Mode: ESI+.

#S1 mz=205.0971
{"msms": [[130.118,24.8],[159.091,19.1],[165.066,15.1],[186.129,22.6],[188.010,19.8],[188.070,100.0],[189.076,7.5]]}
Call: Likely formula C11H12N2O2 ([M+H]+, ion C11H13N2O2+). tR 1.3 min.
Structure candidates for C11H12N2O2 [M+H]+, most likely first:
0.29 Tryptophan, NC(Cc1c[nH]c2ccccc12)C(=O)O
0.71 something else
Fragment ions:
159.091 = C10H11N2+
165.066 = C8H9N2O2+
188.070 = C11H10NO2+

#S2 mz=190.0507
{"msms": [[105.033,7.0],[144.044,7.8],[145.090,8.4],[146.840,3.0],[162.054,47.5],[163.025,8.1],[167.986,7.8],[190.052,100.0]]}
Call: Likely formula C10H7NO3 ([M+H]+, ion C10H8NO3+). tR 1.6 min.
Structure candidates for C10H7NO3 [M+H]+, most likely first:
0.15 Kynurenic acid, O=C(O)c1cc(=O)c2ccccc2[nH]1
0.05 8-hydroxy-2-quinolinecarboxylic acid, O=C(O)c1ccc2cccc(O)c2n1
0.80 something else
Fragment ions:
105.033 = C7H5O+
144.044 = C9H6NO+
162.054 = C9H8NO2+
190.052 = precursor

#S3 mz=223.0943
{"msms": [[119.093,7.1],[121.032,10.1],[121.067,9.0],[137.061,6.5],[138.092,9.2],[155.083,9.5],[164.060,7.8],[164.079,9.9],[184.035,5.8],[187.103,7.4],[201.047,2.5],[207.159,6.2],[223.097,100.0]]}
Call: No confident match or formula. tR 1.8 min.

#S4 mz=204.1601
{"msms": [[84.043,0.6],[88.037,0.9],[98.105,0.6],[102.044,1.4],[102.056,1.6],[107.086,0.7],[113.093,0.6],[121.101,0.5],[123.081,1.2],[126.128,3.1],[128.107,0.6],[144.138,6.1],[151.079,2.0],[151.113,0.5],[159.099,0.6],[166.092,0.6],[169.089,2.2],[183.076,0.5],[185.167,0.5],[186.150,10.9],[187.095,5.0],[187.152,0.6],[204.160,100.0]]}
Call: Likely formula C10H21NO3 ([M+H]+, ion C10H22NO3+). Class: Carboxylic acids and derivatives. tR 2.2 min.
Fragment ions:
84.043 = C4H6NO+
102.056 = C4H8NO2+
107.086 = C8H11+
121.101 = C9H13+
123.081 = C8H11O+
126.128 = C8H16N+
128.107 = C7H14NO+
144.138 = C8H18NO+
151.113 = C10H15O+
186.150 = C10H20NO2+
204.160 = precursor

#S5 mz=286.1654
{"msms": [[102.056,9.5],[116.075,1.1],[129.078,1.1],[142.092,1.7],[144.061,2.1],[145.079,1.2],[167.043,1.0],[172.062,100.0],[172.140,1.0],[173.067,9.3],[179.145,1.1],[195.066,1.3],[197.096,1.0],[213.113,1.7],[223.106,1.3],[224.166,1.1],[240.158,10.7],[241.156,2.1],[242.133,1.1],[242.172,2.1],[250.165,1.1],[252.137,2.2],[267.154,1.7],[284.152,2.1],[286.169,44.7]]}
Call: Likely formula C14H23NO5 ([M+H]+, ion C14H24NO5+). tR 2.5 min.
Fragment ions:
102.056 = C4H8NO2+
172.062 = C7H10NO4+
240.158 = C13H22NO3+

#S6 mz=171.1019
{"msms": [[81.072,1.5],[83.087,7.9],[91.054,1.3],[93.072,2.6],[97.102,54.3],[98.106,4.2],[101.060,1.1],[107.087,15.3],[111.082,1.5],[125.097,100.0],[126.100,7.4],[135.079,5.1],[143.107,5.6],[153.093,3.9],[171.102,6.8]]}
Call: Ion formula C9H15O3+; adduct and structure open. tR 3.1 min.
Fragment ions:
83.087 = C6H11+
97.102 = C7H13+
107.087 = C8H11+
125.097 = C8H13O+
135.079 = C9H11O+
143.107 = C8H15O2+
171.102 = precursor

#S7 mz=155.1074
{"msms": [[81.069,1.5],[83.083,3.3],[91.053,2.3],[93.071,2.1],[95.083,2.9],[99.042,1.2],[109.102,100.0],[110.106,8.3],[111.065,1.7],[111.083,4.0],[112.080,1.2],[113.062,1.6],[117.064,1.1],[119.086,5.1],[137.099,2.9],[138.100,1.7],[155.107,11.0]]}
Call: Likely formula C9H14O2 ([M+H]+, ion C9H15O2+). tR 3.3 min.
Structure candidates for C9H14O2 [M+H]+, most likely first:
0.43 2-nonen-4-olide, CCCCCC1C=CC(=O)O1
0.05 2-butan-2-yl-2,3-dihydropyran-6-one, CCC(C)C1CC=CC(=O)O1
0.03 2-butyl-3-methyl-2H-furan-5-one, CCCCC1OC(=O)C=C1C
0.49 something else
Fragment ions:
109.102 = C8H13+
119.086 = C9H11+
155.107 = precursor

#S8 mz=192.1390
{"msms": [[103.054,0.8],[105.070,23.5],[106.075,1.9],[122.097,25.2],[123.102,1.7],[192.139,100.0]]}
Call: Likely formula C12H17NO ([M+H]+, ion C12H18NO+). tR 3.8 min.
Structure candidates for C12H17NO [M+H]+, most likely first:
0.24 N-Phenethylisobutyramide, CC(C)C(=O)NCCc1ccccc1
0.13 C4 0 N-Acyl 2-phenylethylamine, CCCC(=O)NCCc1ccccc1
0.63 something else
Fragment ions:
105.070 = C8H9+
122.097 = C8H12N+
192.139 = precursor

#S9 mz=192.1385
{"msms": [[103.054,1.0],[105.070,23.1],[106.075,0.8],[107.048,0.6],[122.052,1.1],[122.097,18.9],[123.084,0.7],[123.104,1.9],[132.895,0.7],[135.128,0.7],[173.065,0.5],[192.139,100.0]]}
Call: Likely formula C12H17NO ([M+H]+, ion C12H18NO+). tR 3.8 min.
Structure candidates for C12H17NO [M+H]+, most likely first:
0.24 N-Phenethylisobutyramide, CC(C)C(=O)NCCc1ccccc1
0.13 C4 0 N-Acyl 2-phenylethylamine, CCCC(=O)NCCc1ccccc1
0.63 something else
Fragment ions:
103.054 = C8H7+
105.070 = C8H9+
122.097 = C8H12N+
192.139 = precursor

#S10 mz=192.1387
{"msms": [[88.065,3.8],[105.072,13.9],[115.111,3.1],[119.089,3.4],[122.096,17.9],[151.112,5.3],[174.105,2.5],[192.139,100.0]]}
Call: Likely formula C12H17NO ([M+H]+, ion C12H18NO+). tR 3.9 min.
Structure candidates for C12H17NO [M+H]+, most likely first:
0.10 N-Phenethylisobutyramide, CC(C)C(=O)NCCc1ccccc1
0.03 C4 0 N-Acyl 2-phenylethylamine, CCCC(=O)NCCc1ccccc1
0.87 something else
Fragment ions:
105.072 = C8H9+
115.111 = C7H15O+
122.096 = C8H12N+
151.112 = C10H15O+
192.139 = precursor

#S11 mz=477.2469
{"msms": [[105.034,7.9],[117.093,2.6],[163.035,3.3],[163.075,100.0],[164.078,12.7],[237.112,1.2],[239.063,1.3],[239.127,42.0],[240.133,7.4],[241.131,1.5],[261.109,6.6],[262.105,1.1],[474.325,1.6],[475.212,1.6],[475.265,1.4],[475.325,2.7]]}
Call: Ion formula C26H37O8+; adduct and structure open. tR 4.0 min.
Structure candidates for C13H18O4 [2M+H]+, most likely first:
0.30 1-(2-hydroxypropoxy)propan-2-yl benzoate, CC(O)COCC(C)OC(=O)c1ccccc1
0.12 3-(3-hydroxypropoxy)propyl benzoate, O=C(OCCCOCCCO)c1ccccc1
0.08 1-(1-hydroxypropan-2-yloxy)propan-2-yl benzoate, CC(CO)OCC(C)OC(=O)c1ccccc1
0.07 2-(2-hydroxypropoxy)propyl benzoate, CC(O)COC(C)COC(=O)c1ccccc1
0.43 something else
Fragment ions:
105.034 = C7H5O+
163.075 = C10H11O2+
239.127 = C13H19O4+

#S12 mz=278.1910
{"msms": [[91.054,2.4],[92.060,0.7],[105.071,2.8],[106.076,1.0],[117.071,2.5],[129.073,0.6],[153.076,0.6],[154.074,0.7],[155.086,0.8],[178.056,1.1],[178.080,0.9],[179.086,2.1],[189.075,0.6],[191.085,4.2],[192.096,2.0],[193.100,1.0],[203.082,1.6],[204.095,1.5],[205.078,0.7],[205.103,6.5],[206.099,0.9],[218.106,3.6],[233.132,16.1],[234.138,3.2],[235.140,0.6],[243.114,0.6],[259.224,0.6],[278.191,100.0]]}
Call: Ion formula C20H24N+; adduct and structure open. tR 4.1 min.
Fragment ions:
91.054 = C7H7+
105.071 = C8H9+
117.071 = C9H9+
155.086 = C12H11+
179.086 = C14H11+
191.085 = C15H11+
193.100 = C15H13+
205.103 = C16H13+
206.099 = C15H12N+
233.132 = C18H17+
278.191 = precursor

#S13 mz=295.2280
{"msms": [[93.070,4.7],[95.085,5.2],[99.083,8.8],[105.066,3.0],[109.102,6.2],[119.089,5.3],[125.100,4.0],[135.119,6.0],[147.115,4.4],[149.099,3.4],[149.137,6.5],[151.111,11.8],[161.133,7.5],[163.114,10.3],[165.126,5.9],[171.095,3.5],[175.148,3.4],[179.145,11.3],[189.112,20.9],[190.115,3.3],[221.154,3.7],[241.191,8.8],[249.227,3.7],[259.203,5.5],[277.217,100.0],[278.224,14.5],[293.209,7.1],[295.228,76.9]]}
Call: Ion formula C18H31O3+; adduct and structure open. tR 4.1 min.
Fragment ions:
93.070 = C7H9+
95.085 = C7H11+
109.102 = C8H13+
151.111 = C10H15O+
161.133 = C12H17+
163.114 = C11H15O+
165.126 = C11H17O+
277.217 = C18H29O2+
295.228 = precursor

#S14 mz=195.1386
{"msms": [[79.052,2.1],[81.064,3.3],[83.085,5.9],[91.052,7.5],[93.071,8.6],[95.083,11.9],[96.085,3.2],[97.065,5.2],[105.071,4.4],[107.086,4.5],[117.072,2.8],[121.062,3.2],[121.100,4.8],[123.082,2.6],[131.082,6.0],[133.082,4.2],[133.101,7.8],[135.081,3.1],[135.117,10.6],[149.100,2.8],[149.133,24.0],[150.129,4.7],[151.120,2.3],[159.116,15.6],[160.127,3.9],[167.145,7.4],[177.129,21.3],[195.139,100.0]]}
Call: Ion formula C12H19O2+; adduct and structure open. tR 4.1 min.
Fragment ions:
83.085 = C6H11+
93.071 = C7H9+
97.065 = C6H9O+
105.071 = C8H9+
107.086 = C8H11+
121.100 = C9H13+
123.082 = C8H11O+
133.101 = C10H13+
135.081 = C9H11O+
135.117 = C10H15+
149.133 = C11H17+
159.116 = C12H15+
167.145 = C11H19O+
177.129 = C12H17O+
195.139 = precursor

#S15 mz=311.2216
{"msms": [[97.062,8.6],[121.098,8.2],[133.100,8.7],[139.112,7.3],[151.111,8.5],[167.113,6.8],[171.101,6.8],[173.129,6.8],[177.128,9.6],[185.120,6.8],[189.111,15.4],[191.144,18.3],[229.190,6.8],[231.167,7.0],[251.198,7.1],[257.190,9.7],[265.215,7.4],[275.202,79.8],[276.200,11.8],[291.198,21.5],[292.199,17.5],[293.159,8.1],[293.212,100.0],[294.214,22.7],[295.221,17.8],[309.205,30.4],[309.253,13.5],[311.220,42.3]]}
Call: Ion formula C18H31O4+; adduct and structure open. tR 4.2 min.
Fragment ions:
133.100 = C10H13+
139.112 = C9H15O+
151.111 = C10H15O+
171.101 = C9H15O3+
177.128 = C12H17O+
189.111 = C9H17O4+
191.144 = C13H19O+
251.198 = C16H27O2+
257.190 = C18H25O+
265.215 = C17H29O2+
275.202 = C18H27O2+
293.212 = C18H29O3+
311.220 = precursor

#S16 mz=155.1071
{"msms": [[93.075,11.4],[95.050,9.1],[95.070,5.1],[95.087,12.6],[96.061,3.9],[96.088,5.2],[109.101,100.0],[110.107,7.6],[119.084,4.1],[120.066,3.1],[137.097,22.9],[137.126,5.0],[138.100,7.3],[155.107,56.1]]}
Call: Ion formula C9H15O2+; adduct and structure open. tR 4.3 min.
Fragment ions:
95.050 = C6H7O+
95.087 = C7H11+
109.101 = C8H13+
119.084 = C9H11+
137.097 = C9H13O+
155.107 = precursor

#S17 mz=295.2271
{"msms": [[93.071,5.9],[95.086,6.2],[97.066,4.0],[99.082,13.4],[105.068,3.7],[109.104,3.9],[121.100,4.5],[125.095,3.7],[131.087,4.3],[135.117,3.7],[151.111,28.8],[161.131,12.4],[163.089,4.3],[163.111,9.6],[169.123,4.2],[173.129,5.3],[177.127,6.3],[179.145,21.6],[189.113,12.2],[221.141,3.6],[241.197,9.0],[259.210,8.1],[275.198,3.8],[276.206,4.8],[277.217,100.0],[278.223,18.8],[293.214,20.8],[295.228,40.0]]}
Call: Ion formula C18H31O3+; adduct and structure open. tR 4.3 min.
Fragment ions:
93.071 = C7H9+
95.086 = C7H11+
97.066 = C6H9O+
99.082 = C6H11O+
121.100 = C9H13+
131.087 = C10H11+
151.111 = C10H15O+
163.111 = C11H15O+
169.123 = C10H17O2+
177.127 = C12H17O+
179.145 = C12H19O+
241.197 = C18H25+
277.217 = C18H29O2+
295.228 = precursor

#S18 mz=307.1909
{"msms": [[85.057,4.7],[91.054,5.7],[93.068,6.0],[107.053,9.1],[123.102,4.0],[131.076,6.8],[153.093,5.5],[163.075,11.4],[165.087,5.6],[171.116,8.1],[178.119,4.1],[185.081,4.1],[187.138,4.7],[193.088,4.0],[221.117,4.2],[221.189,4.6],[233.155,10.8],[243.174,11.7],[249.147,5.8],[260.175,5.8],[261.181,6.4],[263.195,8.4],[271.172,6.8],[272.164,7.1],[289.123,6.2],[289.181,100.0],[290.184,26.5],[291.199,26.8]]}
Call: Tentative composition C18H27O4+. tR 4.7 min.
Fragment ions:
91.054 = C7H7+
93.068 = C7H9+
163.075 = C10H11O2+
171.116 = C13H15+
185.081 = C9H13O4+
193.088 = C11H13O3+
221.117 = C13H17O3+
221.189 = C15H25O+
233.155 = C15H21O2+
243.174 = C17H23O+
249.147 = C15H21O3+
271.172 = C18H23O2+
289.181 = C18H25O3+

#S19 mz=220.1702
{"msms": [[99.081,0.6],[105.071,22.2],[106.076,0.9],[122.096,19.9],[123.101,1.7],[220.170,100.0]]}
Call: Likely formula C14H21NO ([M+H]+, ion C14H22NO+). Class: Fatty Acyls. tR 4.7 min.
Structure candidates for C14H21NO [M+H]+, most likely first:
0.13 3-methyl-N-(2-phenylethyl)pentanamide, CCC(C)CC(=O)NCCc1ccccc1
0.09 Phenylethylamide 219.2, CCCCCC(=O)NCCc1ccccc1
0.78 something else
Fragment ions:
105.071 = C8H9+
122.096 = C8H12N+
220.170 = precursor

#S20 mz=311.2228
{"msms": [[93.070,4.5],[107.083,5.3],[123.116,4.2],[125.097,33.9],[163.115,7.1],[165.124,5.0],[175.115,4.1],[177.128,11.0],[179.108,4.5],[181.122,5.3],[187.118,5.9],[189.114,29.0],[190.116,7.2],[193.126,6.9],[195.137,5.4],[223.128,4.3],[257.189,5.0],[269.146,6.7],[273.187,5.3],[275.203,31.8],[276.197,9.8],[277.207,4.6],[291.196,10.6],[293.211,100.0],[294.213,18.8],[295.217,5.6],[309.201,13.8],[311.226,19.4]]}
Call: Ion formula C18H31O4+; adduct and structure open. tR 4.8 min.
Fragment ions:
93.070 = C7H9+
123.116 = C9H15+
125.097 = C8H13O+
177.128 = C12H17O+
179.108 = C11H15O2+
181.122 = C11H17O2+
189.114 = C9H17O4+
195.137 = C12H19O2+
257.189 = C18H25O+
275.203 = C18H27O2+
293.211 = C18H29O3+

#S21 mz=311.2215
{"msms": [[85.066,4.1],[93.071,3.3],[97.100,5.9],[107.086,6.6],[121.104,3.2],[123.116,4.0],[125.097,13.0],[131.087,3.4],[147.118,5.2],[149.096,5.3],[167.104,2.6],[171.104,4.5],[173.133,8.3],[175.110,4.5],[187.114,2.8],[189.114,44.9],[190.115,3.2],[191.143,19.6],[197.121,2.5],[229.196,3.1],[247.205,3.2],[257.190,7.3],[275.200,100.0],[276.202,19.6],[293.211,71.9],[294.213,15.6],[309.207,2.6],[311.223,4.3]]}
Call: Ion formula C18H31O4+; adduct and structure open. tR 4.8 min.
Fragment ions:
85.066 = C5H9O+
97.100 = C7H13+
107.086 = C8H11+
125.097 = C8H13O+
147.118 = C11H15+
149.096 = C10H13O+
189.114 = C9H17O4+
191.143 = C13H19O+
257.190 = C18H25O+
275.200 = C18H27O2+
293.211 = C18H29O3+
311.223 = precursor

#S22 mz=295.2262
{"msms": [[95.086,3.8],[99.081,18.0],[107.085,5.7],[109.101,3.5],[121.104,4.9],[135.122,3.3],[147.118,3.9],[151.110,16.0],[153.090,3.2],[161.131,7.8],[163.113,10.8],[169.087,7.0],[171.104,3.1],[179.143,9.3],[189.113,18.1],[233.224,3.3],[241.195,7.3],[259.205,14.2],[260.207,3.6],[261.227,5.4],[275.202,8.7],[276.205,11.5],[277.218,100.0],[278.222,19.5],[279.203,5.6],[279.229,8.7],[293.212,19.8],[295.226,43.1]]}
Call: Ion formula C18H31O3+; adduct and structure open. tR 5.0 min.
Fragment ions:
99.081 = C6H11O+
107.085 = C8H11+
151.110 = C10H15O+
161.131 = C12H17+
163.113 = C11H15O+
169.087 = C9H13O3+
179.143 = C12H19O+
241.195 = C18H25+
259.205 = C18H27O+
277.218 = C18H29O2+
295.226 = precursor

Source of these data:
Organism or sample type: Homo sapiens
Instrument: maXis
Sample metadata: material: skin swab; method: reverse phase C18, positive ESI, maXis II; clinical group: deceased; extract: 80% methanol; treatment: decomposition of donor body outdoors
Title: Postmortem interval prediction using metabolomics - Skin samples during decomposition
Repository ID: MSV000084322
